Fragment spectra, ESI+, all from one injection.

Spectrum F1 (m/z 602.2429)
strong (>30%): 148.0048 486.2648 487.2673 504.2751
medium (5-30%): 488.2653 502.2308 505.2772
weak (<5%): 361.2487 466.2823 506.2852 522.2849 [C26H45NNaO6S+]
Assignment: taurodeoxycholic acid 3-sulfate, CC(CCC(=O)NCCS(=O)(=O)O)C1CCC2C3CCC4CC(OS(=O)(=O)O)CCC4(C)C3CC(O)C12C or a close isomer (C26H45NO9S2, [M+Na]+). Likely class: Steroids and steroid derivatives. (p = 0.99). tR 4.4 min.
Structure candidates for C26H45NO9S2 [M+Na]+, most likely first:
taurodeoxycholic acid 3-sulfate, CC(CCC(=O)NCCS(=O)(=O)O)C1CCC2C3CCC4CC(OS(=O)(=O)O)CCC4(C)C3CC(O)C12C, p=0.36
Taurochenodeoxycholic acid 3-sulfate, CC(CCC(=O)NCCS(=O)(=O)O)C1CCC2C3C(O)CC4CC(OS(=O)(=O)O)CCC4(C)C3CCC12C, p=0.08
Taurochenodeoxycholic acid 7-sulfate, CC(CCC(=O)NCCS(=O)(=O)O)C1CCC2C3C(OS(=O)(=O)O)CC4CC(O)CCC4(C)C3CCC12C, p=0.05
other, p=0.51

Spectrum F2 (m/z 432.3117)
strong (>30%): 107.0858 [C8H11+] 133.1016 [C10H13+] 135.1170 [C10H15+] 147.1169 [C11H15+] 161.1338 [C12H17+] 215.1813 [C16H23+] 227.1827 321.2591 [C24H33+] 339.2703 [C24H35O+] 414.3026 [C26H40NO3+]
medium (5-30%): 95.0869 [C7H11+] 105.0699 [C8H9+] 119.0866 [C9H11+] 121.1026 [C9H13+] 136.1221 157.1017 [C12H13+] 158.0816 [C7H12NO3+] 159.1179 [C12H15+] 171.1180 [C13H15+] 173.1305 175.1482 [C13H19+] 177.1292 [C12H17O+] 199.1467 201.1639 [C15H21+] 213.1599 217.1606 [C15H21O+] 225.1637 [C17H21+] 229.1591 [C16H21O+] 229.1960 [C17H25+] 241.1955 [C18H25+] 243.1734 245.1895 [C17H25O+] 257.1940 322.2606 340.2697 415.3040
Assignment: The ion is C26H42NO4+. (p = 1.00). tR 4.9 min.

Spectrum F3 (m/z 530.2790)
strong (>30%): 321.2580 [C24H33+] 339.2691 [C24H35O+] 414.3001
medium (5-30%): 107.0893 109.1006 [C8H13+] 119.0853 [C9H11+] 133.1010 [C10H13+] 135.1176 [C10H15+] 149.1338 [C11H17+] 161.1336 [C12H17+] 177.1300 187.1499 [C14H19+] 189.1639 [C14H21+] 191.1472 [C10H23OS+] 211.1504 [C16H19+] 212.1269 215.1804 [C16H23+] 227.1816 [C17H23+] 229.1636 [C13H25OS+] 243.2099 257.1883 266.1733 297.2618 [C19H37S+] 306.2065 [C18H28NO3+] 322.2622 340.2717 415.3044 416.3050
weak (<5%): 93.0700 [C7H9+] 158.0817 [C7H12NO3+] 159.1161 199.1516 [C12H23S+] 201.1639 [C15H21+] 292.1937 297.2189 432.3159 [C26H42NO4+]
Assignment: The ion is C26H44NO8S+. (p = 0.99). tR 5.0 min.

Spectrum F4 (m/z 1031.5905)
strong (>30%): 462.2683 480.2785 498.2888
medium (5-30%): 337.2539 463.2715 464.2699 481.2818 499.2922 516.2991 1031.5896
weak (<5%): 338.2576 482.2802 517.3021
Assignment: The ion is C52H91N2O14S2+. (p = 1.00). tR 4.6 min.

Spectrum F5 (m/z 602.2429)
strong (>30%): 148.0049 [C2H7NNaO3S+] 486.2653 487.2702 504.2749
medium (5-30%): 361.2515 379.2590 488.2664 505.2757 506.2754
weak (<5%): 149.0050 362.2538 466.2825 522.2838
Assignment: [M+Na]+ of C26H45NO9S2; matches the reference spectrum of CC(CCC(=O)NCCS(=O)(=O)O)C1CCC2C3CCC4CC(OS(=O)(=O)O)CCC4(C)C3CC(O)C12C. Alternative with the same formula: CC(CCC(=O)NCCS(=O)(=O)O)C1CCC2C3C(O)CC4CC(OS(=O)(=O)O)CCC4(C)C3CCC12C. tR 4.5 min.

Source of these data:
Sample origin: Acinonyx jubatus
Acquired on: maXis
Material: feces
Health: healthy
Treatment: pre-transition diet
Dataset: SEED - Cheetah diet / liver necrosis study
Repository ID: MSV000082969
